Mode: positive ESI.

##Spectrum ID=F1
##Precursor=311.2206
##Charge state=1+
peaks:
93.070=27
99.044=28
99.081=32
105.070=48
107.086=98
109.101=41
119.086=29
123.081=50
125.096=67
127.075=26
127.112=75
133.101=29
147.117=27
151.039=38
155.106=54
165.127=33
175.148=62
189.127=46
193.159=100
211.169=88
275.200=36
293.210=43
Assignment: Composition C18H31O4+; not identified further. RT = 3.3 min.
Peak assignments: 93.070 C7H9+; 99.044 C5H7O2+; 99.081 C6H11O+; 105.070 C8H9+; 107.086 C8H11+; 109.101 C8H13+; 119.086 C9H11+; 123.081 C8H11O+; 125.096 C8H13O+; 127.075 C7H11O2+; 127.112 C8H15O+; 133.101 C10H13+; 147.117 C11H15+; 151.039 C8H7O3+; 155.106 C9H15O2+; 165.127 C11H17O+; 175.148 C13H19+; 193.159 C13H21O+; 211.169 C13H23O2+; 275.200 C18H27O2+; 293.210 C18H29O3+

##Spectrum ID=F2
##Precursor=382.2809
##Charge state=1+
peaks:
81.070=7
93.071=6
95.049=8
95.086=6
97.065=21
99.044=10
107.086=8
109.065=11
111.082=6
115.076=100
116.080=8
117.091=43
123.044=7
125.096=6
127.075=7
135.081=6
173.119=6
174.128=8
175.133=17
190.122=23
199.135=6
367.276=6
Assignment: Composition C18H40NO7+; not identified further. RT = 3.3 min.
Peak assignments: 81.070 C6H9+; 95.049 C6H7O+; 95.086 C7H11+; 97.065 C6H9O+; 99.044 C5H7O2+; 107.086 C8H11+; 109.065 C7H9O+; 115.076 C6H11O2+; 117.091 C6H13O2+; 123.044 C7H7O2+; 125.096 C8H13O+; 127.075 C7H11O2+; 135.081 C9H11O+; 174.128 C12H16N+; 175.133 C9H19O3+; 190.122 C12H16NO+

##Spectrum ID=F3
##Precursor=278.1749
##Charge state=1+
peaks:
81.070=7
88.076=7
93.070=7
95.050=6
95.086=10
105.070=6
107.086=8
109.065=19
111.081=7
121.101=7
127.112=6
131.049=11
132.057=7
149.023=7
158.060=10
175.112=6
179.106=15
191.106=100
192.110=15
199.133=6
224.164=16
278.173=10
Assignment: Composition C16H24NO3+; not identified further. RT = 3.3 min.
Peak assignments: 81.070 C6H9+; 88.076 C4H10NO+; 93.070 C7H9+; 95.050 C6H7O+; 95.086 C7H11+; 105.070 C8H9+; 107.086 C8H11+; 109.065 C7H9O+; 111.081 C7H11O+; 121.101 C9H13+; 127.112 C8H15O+; 131.049 C9H7O+; 149.023 C8H5O3+; 175.112 C12H15O+; 179.106 C11H15O2+; 191.106 C12H15O2+; 199.133 C11H19O3+; 224.164 C13H22NO2+; 278.173 precursor

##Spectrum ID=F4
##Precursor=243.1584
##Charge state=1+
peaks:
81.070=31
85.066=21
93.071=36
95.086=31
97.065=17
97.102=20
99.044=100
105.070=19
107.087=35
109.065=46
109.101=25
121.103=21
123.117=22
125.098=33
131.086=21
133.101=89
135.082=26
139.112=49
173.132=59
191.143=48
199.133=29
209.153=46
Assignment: C13H23O4+; most likely C13H22O4 as [M+H]+. No structure assigned. RT = 3.4 min.
Peak assignments: 81.070 C6H9+; 95.086 C7H11+; 97.065 C6H9O+; 97.102 C7H13+; 99.044 C5H7O2+; 105.070 C8H9+; 109.065 C7H9O+; 109.101 C8H13+; 123.117 C9H15+; 131.086 C10H11+; 133.101 C10H13+; 139.112 C9H15O+; 199.133 C11H19O3+

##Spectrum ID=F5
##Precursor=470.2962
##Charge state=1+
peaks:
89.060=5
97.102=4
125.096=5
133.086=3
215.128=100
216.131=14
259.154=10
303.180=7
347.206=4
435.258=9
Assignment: C21H44NO10+; most likely C21H40O10 as [M+NH4]+. No structure assigned. RT = 3.4 min.
Peak assignments: 89.060 C4H9O2+; 125.096 C8H13O+; 215.128 C11H19O4+; 435.258 C21H39O9+
Ranked candidates for C21H40O10 [M+NH4]+: 0.21 O=C(O)CCCCCCCC(=O)OCCOCCOCCOCCOCCOCCO (in silico); 0.79 other

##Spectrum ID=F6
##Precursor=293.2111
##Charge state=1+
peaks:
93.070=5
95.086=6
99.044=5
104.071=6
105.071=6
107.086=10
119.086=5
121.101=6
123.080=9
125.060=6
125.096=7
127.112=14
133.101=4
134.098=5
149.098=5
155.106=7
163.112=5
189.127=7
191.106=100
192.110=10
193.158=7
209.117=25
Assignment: Best ion formula, uncertain: C18H29O3+. Possibly an in-source product of F1. RT = 3.4 min.
Peak assignments: 93.070 C7H9+; 95.086 C7H11+; 99.044 C5H7O2+; 107.086 C8H11+; 119.086 C9H11+; 121.101 C9H13+; 123.080 C8H11O+; 125.060 C7H9O2+; 125.096 C8H13O+; 127.112 C8H15O+; 133.101 C10H13+; 155.106 C9H15O2+; 163.112 C11H15O+; 189.127 C13H17O+; 191.106 C12H15O2+; 193.158 C13H21O+; 209.117 C12H17O3+

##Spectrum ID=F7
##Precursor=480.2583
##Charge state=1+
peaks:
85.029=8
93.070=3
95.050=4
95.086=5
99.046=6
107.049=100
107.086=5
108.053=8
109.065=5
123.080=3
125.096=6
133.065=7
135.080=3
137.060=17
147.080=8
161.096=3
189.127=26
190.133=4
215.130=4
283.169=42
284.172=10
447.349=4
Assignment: Level 3: C25H34O8 | [M+NH4]+ | 2-[1,7-bis(4-hydroxyphenyl)heptan-3-yloxy]-6-(hydroxymethyl)oxane-3,4,5-triol or isomer | OCC1OC(OC(CCCCc2ccc(O)cc2)CCc2ccc(O)cc2)C(O)C(O)C1O. RT = 3.4 min.
Peak assignments: 85.029 C4H5O2+; 107.049 C7H7O+; 133.065 C9H9O+; 147.080 C10H11O+; 189.127 C13H17O+; 283.169 C19H23O2+

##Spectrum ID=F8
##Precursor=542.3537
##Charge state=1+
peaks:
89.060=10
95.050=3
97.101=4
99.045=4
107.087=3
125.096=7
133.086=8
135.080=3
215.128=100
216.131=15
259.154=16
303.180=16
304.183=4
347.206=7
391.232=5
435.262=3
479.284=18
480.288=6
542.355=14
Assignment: C25H52NO11+; most likely C25H48O11 as [M+NH4]+. No structure assigned. RT = 3.4 min.
Peak assignments: 89.060 C4H9O2+; 99.045 C5H7O2+; 125.096 C8H13O+; 133.086 C6H13O3+; 215.128 C11H19O4+; 259.154 C13H23O5+; 479.284 C23H43O10+; 542.355 precursor

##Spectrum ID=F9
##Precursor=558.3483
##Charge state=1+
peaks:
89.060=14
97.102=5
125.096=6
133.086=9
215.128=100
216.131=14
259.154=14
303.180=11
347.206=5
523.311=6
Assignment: C25H52NO12+; most likely C25H48O12 as [M+NH4]+. No structure assigned. RT = 3.5 min.
Peak assignments: 89.060 C4H9O2+; 97.102 C7H13+; 125.096 C8H13O+; 133.086 C6H13O3+; 215.128 C11H19O4+; 259.154 C13H23O5+; 303.180 C15H27O6+; 523.311 C25H47O11+
Ranked candidates for C25H48O12 [M+NH4]+: 0.13 O=C(O)CCCCCCCC(=O)OCCOCCOCCOCCOCCOCCOCCOCCO (in silico); 0.09 O=C(CCCCCCCC(=O)OCCOCCOCCOCCO)OCCOCCOCCOCCO (in silico); 0.78 other

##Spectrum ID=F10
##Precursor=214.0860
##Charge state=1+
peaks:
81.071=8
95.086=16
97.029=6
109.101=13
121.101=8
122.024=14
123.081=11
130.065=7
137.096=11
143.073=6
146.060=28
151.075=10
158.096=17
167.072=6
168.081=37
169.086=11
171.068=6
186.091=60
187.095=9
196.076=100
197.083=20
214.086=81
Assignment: Composition C13H12NO2+; not identified further. RT = 3.5 min.
Peak assignments: 97.029 C5H5O2+; 122.024 C6H4NO2+; 130.065 C9H8N+; 146.060 C9H8NO+; 158.096 C11H12N+; 168.081 C12H10N+; 186.091 C12H12NO+; 196.076 C13H10NO+; 197.083 C13H11NO+•; 214.086 precursor

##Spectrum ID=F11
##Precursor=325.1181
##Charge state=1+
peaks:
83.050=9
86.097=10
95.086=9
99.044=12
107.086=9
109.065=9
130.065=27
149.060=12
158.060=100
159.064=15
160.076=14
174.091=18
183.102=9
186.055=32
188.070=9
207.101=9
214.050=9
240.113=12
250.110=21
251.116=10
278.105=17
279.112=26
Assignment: Best ion formula, uncertain: C18H17N2O4+. RT = 3.5 min.
Peak assignments: 83.050 C5H7O+; 95.086 C7H11+; 99.044 C5H7O2+; 107.086 C8H11+; 109.065 C7H9O+; 130.065 C9H8N+; 149.060 C9H9O2+; 158.060 C10H8NO+; 160.076 C10H10NO+; 174.091 C11H12NO+; 186.055 C11H8NO2+; 188.070 C11H10NO2+; 214.050 C12H8NO3+; 250.110 C16H14N2O+•; 278.105 C17H14N2O2+•; 279.112 C17H15N2O2+

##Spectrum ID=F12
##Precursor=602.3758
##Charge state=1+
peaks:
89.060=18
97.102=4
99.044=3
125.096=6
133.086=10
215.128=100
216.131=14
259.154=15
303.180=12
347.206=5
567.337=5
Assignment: C27H56NO13+; most likely C27H52O13 as [M+NH4]+. No structure assigned. RT = 3.5 min.
Peak assignments: 89.060 C4H9O2+; 97.102 C7H13+; 125.096 C8H13O+; 133.086 C6H13O3+; 215.128 C11H19O4+; 259.154 C13H23O5+; 303.180 C15H27O6+; 567.337 C27H51O12+
Ranked candidates for C27H52O13 [M+NH4]+: 0.15 O=C(O)CCCCCCCC(=O)OCCOCCOCCOCCOCCOCCOCCOCCOCCO (in silico); 0.07 O=C(CCCCCCCC(=O)OCCOCCOCCOCCOCCO)OCCOCCOCCOCCO (in silico); 0.78 other

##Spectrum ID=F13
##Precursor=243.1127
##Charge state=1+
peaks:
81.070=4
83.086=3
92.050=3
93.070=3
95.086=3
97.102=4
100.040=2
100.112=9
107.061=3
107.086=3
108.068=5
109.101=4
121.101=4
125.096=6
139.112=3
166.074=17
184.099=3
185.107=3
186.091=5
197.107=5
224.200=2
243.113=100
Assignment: Best ion formula, uncertain: C14H15N2O2+. RT = 3.5 min.
Peak assignments: 81.070 C6H9+; 83.086 C6H11+; 92.050 C6H6N+; 93.070 C7H9+; 95.086 C7H11+; 100.040 C4H6NO2+; 107.061 C6H7N2+; 107.086 C8H11+; 108.068 C6H8N2+•; 166.074 C8H10N2O2+•; 184.099 C12H12N2+•; 185.107 C12H13N2+; 186.091 C12H12NO+; 197.107 C13H13N2+; 243.113 precursor

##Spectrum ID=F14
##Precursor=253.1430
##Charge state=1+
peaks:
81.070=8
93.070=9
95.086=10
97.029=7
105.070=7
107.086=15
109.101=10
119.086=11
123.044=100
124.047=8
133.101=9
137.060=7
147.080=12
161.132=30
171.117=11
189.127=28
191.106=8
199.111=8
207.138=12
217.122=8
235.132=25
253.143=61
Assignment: C14H21O4+; most likely C14H20O4 as [M+H]+. No structure assigned. RT = 3.5 min.
Peak assignments: 81.070 C6H9+; 93.070 C7H9+; 95.086 C7H11+; 97.029 C5H5O2+; 105.070 C8H9+; 107.086 C8H11+; 109.101 C8H13+; 119.086 C9H11+; 123.044 C7H7O2+; 133.101 C10H13+; 137.060 C8H9O2+; 147.080 C10H11O+; 161.132 C12H17+; 171.117 C13H15+; 189.127 C13H17O+; 191.106 C12H15O2+; 199.111 C14H15O+; 207.138 C13H19O2+; 217.122 C14H17O2+; 235.132 C14H19O3+; 253.143 precursor

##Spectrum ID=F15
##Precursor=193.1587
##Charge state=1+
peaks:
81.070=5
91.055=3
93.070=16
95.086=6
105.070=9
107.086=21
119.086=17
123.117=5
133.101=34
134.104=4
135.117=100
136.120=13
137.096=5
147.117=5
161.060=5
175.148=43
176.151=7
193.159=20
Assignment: Composition C13H21O+; not identified further. RT = 3.5 min.
Peak assignments: 81.070 C6H9+; 93.070 C7H9+; 95.086 C7H11+; 105.070 C8H9+; 107.086 C8H11+; 119.086 C9H11+; 123.117 C9H15+; 133.101 C10H13+; 135.117 C10H15+; 137.096 C9H13O+; 147.117 C11H15+; 175.148 C13H19+; 193.159 precursor

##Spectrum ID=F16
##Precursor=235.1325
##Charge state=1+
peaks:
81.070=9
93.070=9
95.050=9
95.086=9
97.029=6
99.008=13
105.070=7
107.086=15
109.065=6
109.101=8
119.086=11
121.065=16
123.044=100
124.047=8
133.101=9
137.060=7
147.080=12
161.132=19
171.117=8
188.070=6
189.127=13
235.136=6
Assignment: Composition C14H19O3+; not identified further. May be an in-source fragment of F14. RT = 3.5 min.
Peak assignments: 81.070 C6H9+; 93.070 C7H9+; 95.050 C6H7O+; 95.086 C7H11+; 97.029 C5H5O2+; 99.008 C4H3O3+; 105.070 C8H9+; 107.086 C8H11+; 109.065 C7H9O+; 109.101 C8H13+; 119.086 C9H11+; 121.065 C8H9O+; 123.044 C7H7O2+; 133.101 C10H13+; 137.060 C8H9O2+; 147.080 C10H11O+; 161.132 C12H17+; 171.117 C13H15+; 189.127 C13H17O+

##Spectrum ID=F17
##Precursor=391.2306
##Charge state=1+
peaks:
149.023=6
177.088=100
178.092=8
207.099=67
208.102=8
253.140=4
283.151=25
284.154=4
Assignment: Hexa(methoxymethyl)melamine, C15H30N6O6, [M+H]+, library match (level 2). SMILES COCN(COC)c1nc(N(COC)COC)nc(N(COC)COC)n1 Regioisomers cannot be ruled out by MS2. RT = 3.6 min.
Peak assignments: 177.088 C7H9N6+; 207.099 C8H11N6O+; 253.140 C9H21N2O6+

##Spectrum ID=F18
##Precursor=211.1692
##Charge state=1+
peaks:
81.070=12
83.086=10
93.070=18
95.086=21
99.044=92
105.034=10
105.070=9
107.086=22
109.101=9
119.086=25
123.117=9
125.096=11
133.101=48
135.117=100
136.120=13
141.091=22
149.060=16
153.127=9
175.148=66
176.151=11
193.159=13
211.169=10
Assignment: C13H23O2+; most likely C13H22O2 as [M+H]+. No structure assigned. RT = 3.6 min.
Peak assignments: 81.070 C6H9+; 83.086 C6H11+; 93.070 C7H9+; 95.086 C7H11+; 99.044 C5H7O2+; 105.070 C8H9+; 107.086 C8H11+; 109.101 C8H13+; 123.117 C9H15+; 125.096 C8H13O+; 133.101 C10H13+; 135.117 C10H15+; 141.091 C8H13O2+; 153.127 C10H17O+; 175.148 C13H19+; 193.159 C13H21O+; 211.169 precursor

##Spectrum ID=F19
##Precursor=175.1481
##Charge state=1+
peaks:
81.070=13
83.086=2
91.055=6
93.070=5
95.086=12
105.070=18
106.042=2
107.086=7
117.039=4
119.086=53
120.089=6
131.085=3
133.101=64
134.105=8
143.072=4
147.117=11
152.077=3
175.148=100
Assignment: Composition C13H19+; not identified further. RT = 3.6 min.
Peak assignments: 81.070 C6H9+; 91.055 C7H7+; 93.070 C7H9+; 95.086 C7H11+; 105.070 C8H9+; 107.086 C8H11+; 119.086 C9H11+; 131.085 C10H11+; 133.101 C10H13+; 147.117 C11H15+; 175.148 precursor
Ranked candidates for C13H20O [M+H-H2O]+: 0.12 2,5,5-trimethyl-1,3,6,7-tetrahydronaphthalen-2-ol, CC1(O)CC=C2C(=CCCC2(C)C)C1; 0.03 CC1=CC2=CC(O)CC(C)(C)C2CC1 (in silico); 0.85 other

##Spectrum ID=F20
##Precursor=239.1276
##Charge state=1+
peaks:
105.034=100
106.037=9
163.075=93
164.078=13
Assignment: C13H19O4+; most likely C13H18O4 as [M+H]+. No structure assigned. Likely class: Benzene and substituted derivatives. RT = 3.7 min.
Peak assignments: 105.034 C7H5O+; 163.075 C10H11O2+

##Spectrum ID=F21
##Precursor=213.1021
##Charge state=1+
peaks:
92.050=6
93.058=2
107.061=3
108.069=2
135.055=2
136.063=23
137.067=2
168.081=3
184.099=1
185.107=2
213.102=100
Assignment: Composition C13H13N2O+; not identified further. Likely class: Benzene and substituted derivatives. RT = 3.7 min.
Peak assignments: 92.050 C6H6N+; 107.061 C6H7N2+; 135.055 C7H7N2O+; 136.063 C7H8N2O+•; 168.081 C12H10N+; 185.107 C12H13N2+; 213.102 precursor

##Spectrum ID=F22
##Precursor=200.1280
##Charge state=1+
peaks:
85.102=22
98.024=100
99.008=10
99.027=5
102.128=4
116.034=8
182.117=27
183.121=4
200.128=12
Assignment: Composition C10H18NO3+; not identified further. RT = 3.8 min.
Peak assignments: 85.102 C6H13+; 98.024 C4H4NO2+; 99.008 C4H3O3+; 116.034 C4H6NO3+; 182.117 C10H16NO2+; 200.128 precursor

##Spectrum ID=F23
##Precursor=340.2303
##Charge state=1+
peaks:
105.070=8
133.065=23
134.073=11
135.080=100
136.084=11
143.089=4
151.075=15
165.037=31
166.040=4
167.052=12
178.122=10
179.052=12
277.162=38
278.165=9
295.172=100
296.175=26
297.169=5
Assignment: Composition C19H34NO2S+; not identified further. RT = 3.8 min.
Peak assignments: 105.070 C8H9+; 133.065 C9H9O+; 134.073 C9H10O+•; 135.080 C9H11O+; 151.075 C9H11O2+; 165.037 C9H9OS+; 167.052 C9H11OS+; 178.122 C11H16NO+; 179.052 C10H11OS+; 277.162 C17H25OS+; 295.172 C17H27O2S+

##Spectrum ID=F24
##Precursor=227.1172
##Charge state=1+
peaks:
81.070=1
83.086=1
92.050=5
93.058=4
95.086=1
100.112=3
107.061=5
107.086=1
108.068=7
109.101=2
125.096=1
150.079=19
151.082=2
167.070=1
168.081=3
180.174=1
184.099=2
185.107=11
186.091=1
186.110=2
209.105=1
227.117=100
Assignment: Composition C14H15N2O+; not identified further. RT = 3.8 min.
Peak assignments: 81.070 C6H9+; 83.086 C6H11+; 92.050 C6H6N+; 93.058 C6H7N+•; 95.086 C7H11+; 107.061 C6H7N2+; 107.086 C8H11+; 108.068 C6H8N2+•; 150.079 C8H10N2O+•; 168.081 C12H10N+; 185.107 C12H13N2+; 186.091 C12H12NO+; 227.117 precursor

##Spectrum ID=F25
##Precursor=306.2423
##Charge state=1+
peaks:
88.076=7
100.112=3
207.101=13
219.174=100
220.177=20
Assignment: Composition C19H32NO2+; not identified further. Likely class: Benzene and substituted derivatives. RT = 3.8 min.
Peak assignments: 88.076 C4H10NO+; 219.174 C15H23O+

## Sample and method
Study organism: Bike
MS platform: Q Exactive
Preparation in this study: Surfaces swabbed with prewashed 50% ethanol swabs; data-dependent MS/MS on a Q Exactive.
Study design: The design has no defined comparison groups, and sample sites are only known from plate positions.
Extract: 50% ethanol swab
Material: swab of bike, helmet or lock surface
Setting: bike and helmet surfaces
Data set: Wide MS Course Human Habitat Group 1
